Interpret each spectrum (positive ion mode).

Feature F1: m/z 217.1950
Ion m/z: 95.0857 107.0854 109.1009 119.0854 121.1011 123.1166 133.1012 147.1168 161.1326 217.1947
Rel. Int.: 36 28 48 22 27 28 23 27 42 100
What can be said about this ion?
Ion formula C16H25+; adduct and structure open. Estimated probability 1.00. Eluted at 7.1 min.
Peaks: 95.0857 C7H11+; 107.0854 C8H11+; 109.1009 C8H13+; 119.0854 C9H11+; 121.1011 C9H13+; 123.1166 C9H15+; 133.1012 C10H13+; 147.1168 C11H15+; 161.1326 C12H17+; 217.1947 C16H25+ (precursor)

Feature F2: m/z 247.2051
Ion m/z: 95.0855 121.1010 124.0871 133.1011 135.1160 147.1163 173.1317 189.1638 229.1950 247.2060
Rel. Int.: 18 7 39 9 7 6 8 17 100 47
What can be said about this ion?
Ion formula C17H27O+; adduct and structure open. Estimated probability 1.00. Eluted at 7.1 min.
Candidates for C17H26O [M+H]+, with the chance of each: CC(=O)CC1(C)C2CC3(CC=C2C)C(C)CCC13: 13%; CCC=CCC=CCC=CCC=CCCC(C)=O (in silico): 3%; not listed: 84%
Peaks: 95.0855 C7H11+; 121.1010 C9H13+; 133.1011 C10H13+; 135.1160 C10H15+; 147.1163 C11H15+; 173.1317 C13H17+; 189.1638 C14H21+; 229.1950 C17H25+; 247.2060 C17H27O+ (precursor)

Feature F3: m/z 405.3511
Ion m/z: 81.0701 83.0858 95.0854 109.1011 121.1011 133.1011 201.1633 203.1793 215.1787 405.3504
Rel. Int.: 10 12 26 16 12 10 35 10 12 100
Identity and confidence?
Ion formula C30H45+; adduct and structure open. Estimated probability 0.90. Eluted at 7.1 min.
Peaks: 81.0701 C6H9+; 83.0858 C6H11+; 95.0854 C7H11+; 109.1011 C8H13+; 121.1011 C9H13+; 133.1011 C10H13+; 201.1633 C15H21+; 203.1793 C15H23+; 215.1787 C16H23+; 405.3504 C30H45+ (precursor)

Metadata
Species: Mus musculus
Mass spectrometer: Q Exactive
Strain: C57BL/6N
Time: surgery
Material: stool
Treatment: MV
Method: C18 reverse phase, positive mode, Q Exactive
Sleep: ad libitum
Latitude and longitude as deposited: 42.06 N, 87.67 W
Extract: methanol-water (1:1)
Dataset: ONR Primary - Stool
Repository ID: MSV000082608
